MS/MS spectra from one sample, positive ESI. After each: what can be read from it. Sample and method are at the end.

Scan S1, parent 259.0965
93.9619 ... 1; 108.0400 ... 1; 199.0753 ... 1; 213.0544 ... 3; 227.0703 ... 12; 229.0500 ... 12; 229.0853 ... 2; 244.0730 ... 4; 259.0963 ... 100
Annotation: The precursor loses CH2O (formaldehyde) to 229.0853, CH4O (methanol) to 227.0703. Neutral formula C15H14O4 ([M+H]+); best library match Xanthoxyletin, SMILES COc1c2c(cc3oc(=O)ccc13)OC(C)(C)C=C2. (Phenylpropanoids and polyketides / Coumarins and derivatives). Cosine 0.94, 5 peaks. Retention 5.4 min.

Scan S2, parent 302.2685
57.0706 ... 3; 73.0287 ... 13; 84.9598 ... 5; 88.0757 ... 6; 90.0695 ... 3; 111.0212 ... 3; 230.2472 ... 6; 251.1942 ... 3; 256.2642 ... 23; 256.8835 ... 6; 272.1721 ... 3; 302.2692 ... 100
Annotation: Peaks explained: 256.2642 C16H34NO+, 230.2472 C14H32NO+, 88.0757 C4H10NO+, 73.0287 C3H5O2+. The ion is C17H36NO3+. (p = 1.00). Retention 5.2 min.

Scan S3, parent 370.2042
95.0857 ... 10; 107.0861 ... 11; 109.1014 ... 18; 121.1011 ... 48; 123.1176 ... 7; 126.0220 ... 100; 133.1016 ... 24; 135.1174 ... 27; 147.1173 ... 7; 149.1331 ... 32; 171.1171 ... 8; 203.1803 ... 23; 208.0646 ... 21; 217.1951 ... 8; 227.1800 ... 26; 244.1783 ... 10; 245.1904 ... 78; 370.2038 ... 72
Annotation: Fragments: 245.1904 C17H25O+, 126.0220 C2H8NO3S+, 121.1011 C9H13+. The ion is C19H32NO4S+. (p = 0.97). Retention 4.6 min.

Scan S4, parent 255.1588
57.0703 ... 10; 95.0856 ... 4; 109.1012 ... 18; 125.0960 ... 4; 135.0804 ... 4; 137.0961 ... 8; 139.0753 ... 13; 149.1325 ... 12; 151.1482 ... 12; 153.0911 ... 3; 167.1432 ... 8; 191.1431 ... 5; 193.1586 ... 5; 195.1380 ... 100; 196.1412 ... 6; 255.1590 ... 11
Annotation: The ion is C14H23O4+. (p = 0.99). Retention 4.8 min.

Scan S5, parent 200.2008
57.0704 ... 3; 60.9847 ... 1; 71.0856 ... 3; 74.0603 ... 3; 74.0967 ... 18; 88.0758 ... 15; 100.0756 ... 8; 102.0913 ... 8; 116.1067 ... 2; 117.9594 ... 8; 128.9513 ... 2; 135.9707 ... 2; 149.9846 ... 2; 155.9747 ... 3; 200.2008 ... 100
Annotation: Main product ions: 100.0756 C5H10NO+, 88.0758 C4H10NO+, 74.0967 C4H12N+. Ion C12H26NO+, likely [M+H]+ of C12H25NO; structure open. Likely class: Fatty Acyls. (p = 0.98). Retention 6.0 min.
Ranked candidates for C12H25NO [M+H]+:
N,N-diethyloctanamide, CCCCCCCC(=O)N(CC)CC 9%
Dodecanamide, CCCCCCCCCCCC(N)=O 7%
not listed 84%

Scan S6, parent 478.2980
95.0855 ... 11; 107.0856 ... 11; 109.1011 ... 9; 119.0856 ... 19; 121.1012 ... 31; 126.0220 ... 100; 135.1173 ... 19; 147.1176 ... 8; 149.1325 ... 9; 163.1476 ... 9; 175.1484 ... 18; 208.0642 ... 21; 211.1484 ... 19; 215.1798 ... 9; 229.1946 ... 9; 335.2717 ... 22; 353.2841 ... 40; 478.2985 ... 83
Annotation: Fragments: 353.2841 C25H37O+, 211.1484 C16H19+, 208.0642 C7H14NO4S+, 135.1173 C10H15+, 126.0220 C2H8NO3S+, 121.1012 C9H13+. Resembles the [M+H-2H2O]+ spectrum of (((7a,12b)-7,12-dihydroxy-24-oxocholan-24-yl)amino)ethanesulfonic acid (CC(CCC(=O)NCCS(=O)(=O)O)C1CCC2C3C(O)CC4CCCCC4(C)C3CC(O)C12C, m/z 464.2829); the precursor differs by +CH2. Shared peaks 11, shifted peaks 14. That gives C27H44NO4S+. The scaffold is a hypothesis. Retention 5.0 min.

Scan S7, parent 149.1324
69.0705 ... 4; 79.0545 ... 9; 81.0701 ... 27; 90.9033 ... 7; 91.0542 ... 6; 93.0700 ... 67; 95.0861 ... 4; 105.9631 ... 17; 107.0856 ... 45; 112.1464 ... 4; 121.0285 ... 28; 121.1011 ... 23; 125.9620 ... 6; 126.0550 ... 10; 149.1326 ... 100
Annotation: Peaks explained: 107.0856 C8H11+, 93.0700 C7H9+, 81.0701 C6H9+. The ion is C11H17+. (p = 1.00). Retention 5.7 min.

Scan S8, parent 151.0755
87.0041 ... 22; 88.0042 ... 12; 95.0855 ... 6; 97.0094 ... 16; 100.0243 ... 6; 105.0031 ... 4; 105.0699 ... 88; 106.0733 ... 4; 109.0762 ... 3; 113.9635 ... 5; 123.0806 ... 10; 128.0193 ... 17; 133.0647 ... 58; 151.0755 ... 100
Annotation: Assigned ions: 133.0647 C9H9O+, 123.0806 C8H11O+, 105.0699 C8H9+, 95.0855 C7H11+. Ion C9H11O2+, likely [M+H]+ of C9H10O2; structure open. (p = 0.98). Retention 6.1 min.
Ranked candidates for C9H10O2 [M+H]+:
Hydrocinnamic acid, O=C(O)CCc1ccccc1 30%
CC(=O)c1cc(C)ccc1O 5%
not listed 65%

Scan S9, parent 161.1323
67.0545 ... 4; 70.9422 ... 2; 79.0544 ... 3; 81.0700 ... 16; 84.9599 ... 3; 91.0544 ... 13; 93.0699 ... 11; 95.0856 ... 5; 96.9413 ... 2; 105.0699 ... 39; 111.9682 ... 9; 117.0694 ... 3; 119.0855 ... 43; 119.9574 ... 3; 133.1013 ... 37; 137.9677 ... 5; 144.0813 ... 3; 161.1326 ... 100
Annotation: Peaks explained: 119.0855 C9H11+, 105.0699 C8H9+. The ion is C12H17+. (p = 0.99). Retention 5.8 min.

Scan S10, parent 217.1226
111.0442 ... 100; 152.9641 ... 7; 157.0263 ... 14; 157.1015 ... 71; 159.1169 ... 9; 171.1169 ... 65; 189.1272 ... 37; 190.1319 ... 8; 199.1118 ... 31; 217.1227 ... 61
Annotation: Fragments: 189.1272 C13H17O+, 171.1169 C13H15+, 157.1015 C12H13+, 111.0442 C6H7O2+. The ion is C14H17O2+. (p = 1.00). Retention 5.0 min.

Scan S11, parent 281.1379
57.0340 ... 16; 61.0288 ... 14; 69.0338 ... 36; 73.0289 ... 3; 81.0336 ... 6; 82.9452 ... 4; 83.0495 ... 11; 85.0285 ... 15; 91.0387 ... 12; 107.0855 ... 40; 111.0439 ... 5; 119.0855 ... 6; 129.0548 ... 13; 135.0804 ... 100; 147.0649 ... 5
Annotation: Fragment formulas: 135.0804 C9H11O+, 107.0855 C8H11+, 69.0338 C4H5O+, 57.0340 C3H5O+. The ion is C15H21O5+. (p = 1.00). Retention 5.6 min.
Ranked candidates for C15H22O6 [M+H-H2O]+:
Cc1ccc(C2OC(CO)C(O)C(C(O)CO)O2)cc1C 27%
Cc1ccc(C2OCC(O)C(C(O)C(O)CO)O2)cc1C 9%
Cc1ccc(C2OCC(O)C(C(O)C(O)CO)O2)c(C)c1 7%
not listed 57%

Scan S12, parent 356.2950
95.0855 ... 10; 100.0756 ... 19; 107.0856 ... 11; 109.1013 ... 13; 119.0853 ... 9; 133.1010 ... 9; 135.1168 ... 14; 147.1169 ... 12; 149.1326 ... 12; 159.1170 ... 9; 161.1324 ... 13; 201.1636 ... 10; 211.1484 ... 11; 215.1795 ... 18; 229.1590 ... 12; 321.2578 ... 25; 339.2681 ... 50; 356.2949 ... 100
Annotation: Main product ions: 339.2681 C24H35O+, 321.2578 C24H33+, 100.0756 C5H10NO+. Ion C24H38NO+, likely [M+H-2H2O]+ of C24H41NO3; structure open. Likely class: Steroids and steroid derivatives. (p = 0.79). Retention 5.2 min.
Ranked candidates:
CC(CCC(N)=O)C1CCC2C3C(O)CC4CC(O)CCC4(C)C3CCC12C as [M+H-2H2O]+ 16%
CC(CCC(N)=O)C1CCC2C3CC(O)C4CC(O)CCC4(C)C3CCC12C as [M+H-2H2O]+ (in silico) 11%
CC(CCC(N)=O)C1CCC2C3=CCC4CC(O)CCC4(C)C3CCC21C as [M+H-H2O]+ 10%
not listed 63%

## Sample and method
Acquired on: Q Exactive
Run type: standard
Method: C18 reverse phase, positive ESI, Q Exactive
Dataset: ONR Primary Bile acids
MassIVE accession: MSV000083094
